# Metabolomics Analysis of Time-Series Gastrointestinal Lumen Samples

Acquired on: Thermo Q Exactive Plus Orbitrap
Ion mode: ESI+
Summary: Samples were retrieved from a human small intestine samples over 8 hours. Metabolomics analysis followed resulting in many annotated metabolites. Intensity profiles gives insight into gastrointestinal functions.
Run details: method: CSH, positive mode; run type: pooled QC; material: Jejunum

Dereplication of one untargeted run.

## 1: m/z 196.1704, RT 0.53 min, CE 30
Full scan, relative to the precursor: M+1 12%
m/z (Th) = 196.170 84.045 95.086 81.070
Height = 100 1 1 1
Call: The ion is C12H22NO+.
Peak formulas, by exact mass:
- m/z 81.070 C6H9+ (loss of C6H13NO)
- m/z 84.045 C4H6NO+ (loss of C8H16)
- m/z 95.086 C7H11+ (loss of C5H11NO)
- m/z 196.170 C12H22NO+ precursor

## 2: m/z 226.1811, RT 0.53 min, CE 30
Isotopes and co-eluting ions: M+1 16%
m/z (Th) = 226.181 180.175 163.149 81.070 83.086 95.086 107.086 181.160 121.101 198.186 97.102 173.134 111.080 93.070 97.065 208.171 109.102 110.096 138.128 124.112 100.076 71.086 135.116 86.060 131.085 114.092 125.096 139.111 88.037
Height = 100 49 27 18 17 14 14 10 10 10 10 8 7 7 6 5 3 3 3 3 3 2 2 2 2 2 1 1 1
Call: Level 3: related to the [M+H-H2O]+ ion of Brassylic acid, O=C(O)CCCCCCCCCCCC(=O)O, with +HN -O (-0.9840 Da). (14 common, 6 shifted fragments) Ion formula C13H24NO2+. Treat the relationship as a lead only.
Peak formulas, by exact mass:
- m/z 81.070 C6H9+ (loss of C7H15NO2)
- m/z 83.086 C6H11+ (loss of C7H13NO2)
- m/z 93.070 C7H9+ (loss of C6H15NO2)
- m/z 95.086 C7H11+ (loss of C6H13NO2)
- m/z 97.065 C6H9O+ (loss of C7H15NO)
- m/z 97.102 C7H13+ (loss of C6H11NO2)
- m/z 100.076 C5H10NO+ (loss of C8H14O)
- m/z 107.086 C8H11+ (loss of C5H13NO2)
- m/z 109.102 C8H13+ (loss of C5H11NO2)
- m/z 110.096 C7H12N+ (loss of C6H12O2)
- m/z 111.080 C7H11O+ (loss of C6H13NO)
- m/z 114.092 C6H12NO+ (loss of C7H12O)
- m/z 121.101 C9H13+ (loss of C4H11NO2)
- m/z 124.112 C8H14N+ (loss of C5H10O2)
- m/z 125.096 C8H13O+ (loss of C5H11NO)
- m/z 131.085 C10H11+ (loss of C3H13NO2)
- m/z 138.128 C9H16N+ (loss of C4H8O2)
- m/z 139.111 C9H15O+ (loss of C4H9NO)
- m/z 163.149 C12H19+ (loss of CH5NO2)
- m/z 173.134 C13H17+ (loss of 2 H2O + NH3)
- m/z 180.175 C12H22N+ (loss of CH2O2)
- m/z 181.160 C12H21O+ (loss of CH3NO)
- m/z 208.171 C13H22NO+ (loss of H2O)
- m/z 226.181 C13H24NO2+ precursor

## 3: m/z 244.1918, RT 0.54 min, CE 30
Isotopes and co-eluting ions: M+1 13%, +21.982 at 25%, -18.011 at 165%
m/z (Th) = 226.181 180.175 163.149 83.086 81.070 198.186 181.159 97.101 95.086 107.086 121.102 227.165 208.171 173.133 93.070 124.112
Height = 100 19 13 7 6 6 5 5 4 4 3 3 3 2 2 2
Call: Ion C13H26NO3+, likely [M+H]+ of C13H25NO3; structure open.
Peak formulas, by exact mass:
- m/z 81.070 C6H9+ (loss of C7H17NO3)
- m/z 83.086 C6H11+ (loss of C7H15NO3)
- m/z 95.086 C7H11+ (loss of C6H15NO3)
- m/z 97.101 C7H13+ (loss of C6H13NO3)
- m/z 163.149 C12H19+ (loss of CH7NO3)
- m/z 180.175 C12H22N+ (loss of CH2O2 + H2O)
- m/z 181.159 C12H21O+ (loss of CH5NO2)
- m/z 198.186 C12H24NO+ (loss of CH2O2)
- m/z 226.181 C13H24NO2+ (loss of H2O)
Ranked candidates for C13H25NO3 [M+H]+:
- 0.21 13-amino-13-oxotridecanoic acid, NC(=O)CCCCCCCCCCCC(=O)O (in silico)
- 0.79 not listed

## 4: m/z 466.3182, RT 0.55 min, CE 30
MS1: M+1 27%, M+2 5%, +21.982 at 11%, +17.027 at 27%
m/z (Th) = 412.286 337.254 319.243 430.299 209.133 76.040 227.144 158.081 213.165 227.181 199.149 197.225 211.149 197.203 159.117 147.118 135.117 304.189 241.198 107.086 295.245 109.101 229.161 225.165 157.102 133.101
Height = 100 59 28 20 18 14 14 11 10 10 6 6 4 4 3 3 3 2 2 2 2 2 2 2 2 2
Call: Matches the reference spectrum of glycocholic acid. Formula C26H43NO6, ion [M+H]+, structure C(NC(=O)CCC(C)C1CCC2C3C(O)CC4CC(O)CCC4(C)C3CC(O)C12C)C(=O)O. Belongs to Steroids and steroid derivatives.
Peak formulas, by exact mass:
- m/z 76.040 C2H6NO2+
- m/z 158.081 C7H12NO3+
- m/z 159.117 C12H15+
- m/z 199.149 C15H19+
- m/z 209.133 C16H17+
- m/z 213.165 C16H21+
- m/z 227.144 C16H19O+
- m/z 227.181 C17H23+
- m/z 319.243 C24H31+ (loss of C2H13NO6)
- m/z 337.254 C24H33O+ (loss of C2H11NO5)
- m/z 412.286 C26H38NO3+ (loss of 3 H2O)

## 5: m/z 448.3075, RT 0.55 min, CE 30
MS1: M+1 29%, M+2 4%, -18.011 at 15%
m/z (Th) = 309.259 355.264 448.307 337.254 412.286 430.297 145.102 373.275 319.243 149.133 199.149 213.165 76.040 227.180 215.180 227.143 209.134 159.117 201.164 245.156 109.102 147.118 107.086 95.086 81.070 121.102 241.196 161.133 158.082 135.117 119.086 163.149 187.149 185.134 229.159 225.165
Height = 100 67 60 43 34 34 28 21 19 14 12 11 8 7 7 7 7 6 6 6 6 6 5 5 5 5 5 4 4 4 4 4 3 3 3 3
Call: The ion is C26H42NO5+. Likely class: Steroids and steroid derivatives.
Peak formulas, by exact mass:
- m/z 76.040 C2H6NO2+
- m/z 81.070 C6H9+
- m/z 95.086 C7H11+
- m/z 107.086 C8H11+
- m/z 109.102 C8H13+
- m/z 121.102 C9H13+
- m/z 145.102 C11H13+
- m/z 147.118 C11H15+
- m/z 149.133 C11H17+
- m/z 158.082 C7H12NO3+
- m/z 159.117 C12H15+
- m/z 161.133 C12H17+
- m/z 199.149 C15H19+
- m/z 201.164 C15H21+
- m/z 209.134 C16H17+
- m/z 213.165 C16H21+
- m/z 215.180 C16H23+
- m/z 227.143 C16H19O+
- m/z 227.180 C17H23+
- m/z 241.196 C18H25+
- m/z 309.259 C23H33+ (loss of C3H9NO5)
- m/z 319.243 C24H31+ (loss of C2H11NO5)
- m/z 337.254 C24H33O+ (loss of C2H9NO4)
- m/z 355.264 C24H35O2+ (loss of C2H7NO3)
- m/z 373.275 C24H37O3+ (loss of C2H5NO2)
- m/z 412.286 C26H38NO3+ (loss of 2 H2O)
- m/z 430.297 C26H40NO4+ (loss of H2O)
- m/z 448.307 C26H42NO5+ precursor

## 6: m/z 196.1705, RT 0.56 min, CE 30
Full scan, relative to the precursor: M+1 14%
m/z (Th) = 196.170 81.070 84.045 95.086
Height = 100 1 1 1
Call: The ion is C12H22NO+.
Peak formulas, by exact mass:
- m/z 81.070 C6H9+ (loss of C6H13NO)
- m/z 84.045 C4H6NO+ (loss of C8H16)
- m/z 95.086 C7H11+ (loss of C5H11NO)
- m/z 196.170 C12H22NO+ precursor

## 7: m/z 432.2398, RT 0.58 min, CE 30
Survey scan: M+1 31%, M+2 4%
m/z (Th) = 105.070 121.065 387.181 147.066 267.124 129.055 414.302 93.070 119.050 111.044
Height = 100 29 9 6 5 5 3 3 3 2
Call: Best ion formula, uncertain: C24H34NO6+.
Peak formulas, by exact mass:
- m/z 105.070 C8H9+
- m/z 121.065 C8H9O+
- m/z 129.055 C6H9O3+
- m/z 147.066 C6H11O4+
- m/z 267.124 C14H19O5+ (loss of C10H15NO)
- m/z 387.181 C22H27O6+ (loss of C2H7N)

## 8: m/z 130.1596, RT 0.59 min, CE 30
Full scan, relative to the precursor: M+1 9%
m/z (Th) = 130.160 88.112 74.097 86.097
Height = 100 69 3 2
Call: The ion is C8H20N+. Likely class: Organonitrogen compounds.
Peak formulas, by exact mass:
- m/z 88.112 C5H14N+ (loss of C3H6)
- m/z 130.160 C8H20N+ precursor

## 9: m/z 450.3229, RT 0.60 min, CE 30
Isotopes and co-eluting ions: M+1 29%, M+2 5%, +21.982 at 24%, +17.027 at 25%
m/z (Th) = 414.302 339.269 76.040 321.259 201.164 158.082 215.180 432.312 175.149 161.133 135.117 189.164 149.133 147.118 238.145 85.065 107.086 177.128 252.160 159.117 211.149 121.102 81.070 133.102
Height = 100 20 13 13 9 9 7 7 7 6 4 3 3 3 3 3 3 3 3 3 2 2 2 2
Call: Glycoursodeoxycholic acid, C26H43NO5, [M+H]+, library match (level 2). SMILES CC(CCC(=O)NCC(=O)O)C1CCC2C3C(O)CC4CC(O)CCC4(C)C3CCC12C Alternative with the same formula: glycodeoxycholic acid (CC(CCC(=O)NCC(=O)O)C1CCC2C3CCC4CC(O)CCC4(C)C3CC(O)C12C). (Lipids and lipid-like molecules / Steroids and steroid derivatives).
Peak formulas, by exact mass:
- m/z 76.040 C2H6NO2+
- m/z 81.070 C6H9+
- m/z 85.065 C5H9O+
- m/z 107.086 C8H11+
- m/z 121.102 C9H13+
- m/z 133.102 C10H13+
- m/z 135.117 C10H15+
- m/z 147.118 C11H15+
- m/z 149.133 C11H17+
- m/z 158.082 C7H12NO3+
- m/z 159.117 C12H15+
- m/z 161.133 C12H17+
- m/z 175.149 C13H19+
- m/z 177.128 C12H17O+
- m/z 189.164 C14H21+
- m/z 201.164 C15H21+
- m/z 211.149 C16H19+
- m/z 215.180 C16H23+
- m/z 238.145 C13H20NO3+
- m/z 252.160 C14H22NO3+ (loss of C12H22O2)
- m/z 321.259 C24H33+ (loss of C2H11NO5)
- m/z 339.269 C24H35O+ (loss of C2H9NO4)
- m/z 414.302 C26H40NO3+ (loss of 2 H2O)
- m/z 432.312 C26H42NO4+ (loss of H2O)

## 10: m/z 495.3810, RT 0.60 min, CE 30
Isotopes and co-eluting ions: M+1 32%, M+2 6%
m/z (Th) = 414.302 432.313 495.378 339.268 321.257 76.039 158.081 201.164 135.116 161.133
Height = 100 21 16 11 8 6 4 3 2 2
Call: Ion C28H51N2O5+, likely [M+NH4]+ of C28H47NO5; structure open.
Peak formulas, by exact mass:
- m/z 76.039 C2H6NO2+
- m/z 158.081 C7H12NO3+
- m/z 414.302 C26H40NO3+ (loss of C2H11NO2)
- m/z 432.313 C26H42NO4+ (loss of C2H9NO)
- m/z 495.378 C28H51N2O5+ precursor
Ranked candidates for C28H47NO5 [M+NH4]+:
- 0.06 CCOC(=O)CNC(=O)CCC(C)C1CCC2C3CCC4CC(O)CCC4(C)C3CC(O)C12C
- 0.06 CCOC(=O)CNC(=O)CCC(C)C1CCC2C3C(O)CC4CC(O)CCC4(C)C3CCC12C
- 0.03 CCOC1CCC2(C)C(C1)CC(O)C1C2CCC2(C)C(C(C)CCC(=O)NCC(=O)O)CCC12 (in silico)
- 0.85 not listed

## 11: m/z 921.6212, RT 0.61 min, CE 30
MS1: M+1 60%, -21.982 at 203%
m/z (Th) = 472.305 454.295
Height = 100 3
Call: The ion is C52H86N2NaO10+. Likely class: Steroids and steroid derivatives.
Peak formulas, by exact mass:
- m/z 472.305 C26H43NNaO5+

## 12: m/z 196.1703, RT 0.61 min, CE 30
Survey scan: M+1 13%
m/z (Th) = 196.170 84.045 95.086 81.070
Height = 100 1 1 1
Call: The ion is C12H22NO+.
Peak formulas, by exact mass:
- m/z 81.070 C6H9+ (loss of C6H13NO)
- m/z 84.045 C4H6NO+ (loss of C8H16)
- m/z 95.086 C7H11+ (loss of C5H11NO)
- m/z 196.170 C12H22NO+ precursor

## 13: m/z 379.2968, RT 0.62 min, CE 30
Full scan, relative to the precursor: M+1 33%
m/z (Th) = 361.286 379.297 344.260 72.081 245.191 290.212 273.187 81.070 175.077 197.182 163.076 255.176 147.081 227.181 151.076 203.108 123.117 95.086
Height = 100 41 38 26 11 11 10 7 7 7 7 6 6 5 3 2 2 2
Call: Ion C22H39N2O3+, likely [M+H]+ of C22H38N2O3; structure open.
Peak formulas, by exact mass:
- m/z 72.081 C4H10N+
- m/z 81.070 C6H9+
- m/z 147.081 C10H11O+
- m/z 163.076 C10H11O2+
- m/z 175.077 C11H11O2+
- m/z 245.191 C17H25O+ (loss of C5H14N2O2)
- m/z 290.212 C18H28NO2+ (loss of C4H11NO)
- m/z 344.260 C22H34NO2+ (loss of H2O + NH3)
- m/z 361.286 C22H37N2O2+ (loss of H2O)
- m/z 379.297 C22H39N2O3+ precursor

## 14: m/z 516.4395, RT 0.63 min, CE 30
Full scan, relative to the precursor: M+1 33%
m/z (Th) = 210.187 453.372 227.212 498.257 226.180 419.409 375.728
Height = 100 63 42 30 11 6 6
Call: No annotation.

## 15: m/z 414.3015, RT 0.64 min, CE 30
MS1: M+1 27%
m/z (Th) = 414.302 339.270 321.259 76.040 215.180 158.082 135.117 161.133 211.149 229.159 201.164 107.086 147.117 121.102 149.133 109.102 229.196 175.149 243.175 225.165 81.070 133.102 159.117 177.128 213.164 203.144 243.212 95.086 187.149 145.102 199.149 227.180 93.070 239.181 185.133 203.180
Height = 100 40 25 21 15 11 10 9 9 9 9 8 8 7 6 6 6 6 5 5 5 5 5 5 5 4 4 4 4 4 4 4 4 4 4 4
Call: The ion is C26H40NO3+. Likely class: Steroids and steroid derivatives. May be an in-source fragment. May be an in-source fragment of 9.
Peak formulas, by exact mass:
- m/z 76.040 C2H6NO2+
- m/z 81.070 C6H9+
- m/z 93.070 C7H9+
- m/z 95.086 C7H11+
- m/z 107.086 C8H11+
- m/z 109.102 C8H13+
- m/z 121.102 C9H13+
- m/z 133.102 C10H13+
- m/z 135.117 C10H15+
- m/z 145.102 C11H13+
- m/z 147.117 C11H15+
- m/z 149.133 C11H17+
- m/z 158.082 C7H12NO3+
- m/z 159.117 C12H15+
- m/z 161.133 C12H17+
- m/z 175.149 C13H19+
- m/z 177.128 C12H17O+
- m/z 185.133 C14H17+
- m/z 187.149 C14H19+
- m/z 199.149 C15H19+
- m/z 201.164 C15H21+
- m/z 203.144 C14H19O+
- m/z 203.180 C15H23+
- m/z 211.149 C16H19+
- m/z 213.164 C16H21+
- m/z 215.180 C16H23+ (loss of C10H17NO3)
- m/z 225.165 C17H21+ (loss of C9H19NO3)
- m/z 227.180 C17H23+ (loss of C9H17NO3)
- m/z 229.159 C16H21O+ (loss of C10H19NO2)
- m/z 229.196 C17H25+ (loss of C9H15NO3)
- m/z 239.181 C18H23+ (loss of C8H17NO3)
- m/z 243.175 C17H23O+ (loss of C9H17NO2)
- m/z 243.212 C18H27+ (loss of C8H13NO3)
- m/z 321.259 C24H33+ (loss of C2H7NO3)
- m/z 339.270 C24H35O+ (loss of C2H5NO2)
- m/z 414.302 C26H40NO3+ precursor

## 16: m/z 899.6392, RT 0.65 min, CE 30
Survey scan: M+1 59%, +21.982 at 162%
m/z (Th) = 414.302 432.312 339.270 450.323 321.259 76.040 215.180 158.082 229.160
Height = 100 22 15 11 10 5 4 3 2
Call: The ion is C52H87N2O10+. Likely class: Steroids and steroid derivatives.
Peak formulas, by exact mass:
- m/z 76.040 C2H6NO2+
- m/z 215.180 C16H23+
- m/z 321.259 C24H33+
- m/z 339.270 C24H35O+
- m/z 414.302 C26H40NO3+
- m/z 432.312 C26H42NO4+
- m/z 450.323 C26H44NO5+
Ranked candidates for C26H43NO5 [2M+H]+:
- 0.30 glycodeoxycholic acid, CC(CCC(=O)NCC(=O)O)C1CCC2C3CCC4CC(O)CCC4(C)C3CC(O)C12C
- 0.29 Glycoursodeoxycholic acid, CC(CCC(=O)NCC(=O)O)C1CCC2C3C(O)CC4CC(O)CCC4(C)C3CCC12C
- 0.04 Glycohyodeoxycholic acid, CC(CCC(=O)NCC(=O)O)C1CCC2C3CC(O)C4CC(O)CCC4(C)C3CCC12C
- 0.37 not listed

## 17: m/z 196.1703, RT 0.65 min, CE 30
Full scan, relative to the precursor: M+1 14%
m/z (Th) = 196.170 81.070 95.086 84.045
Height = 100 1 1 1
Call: The ion is C12H22NO+.
Peak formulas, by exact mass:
- m/z 81.070 C6H9+ (loss of C6H13NO)
- m/z 84.045 C4H6NO+ (loss of C8H16)
- m/z 95.086 C7H11+ (loss of C5H11NO)
- m/z 196.170 C12H22NO+ precursor

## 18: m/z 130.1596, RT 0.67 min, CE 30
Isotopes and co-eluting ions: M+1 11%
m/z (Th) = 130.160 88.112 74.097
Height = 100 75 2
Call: The ion is C8H20N+. Likely class: Organonitrogen compounds.
Peak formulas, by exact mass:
- m/z 88.112 C5H14N+ (loss of C3H6)
- m/z 130.160 C8H20N+ precursor
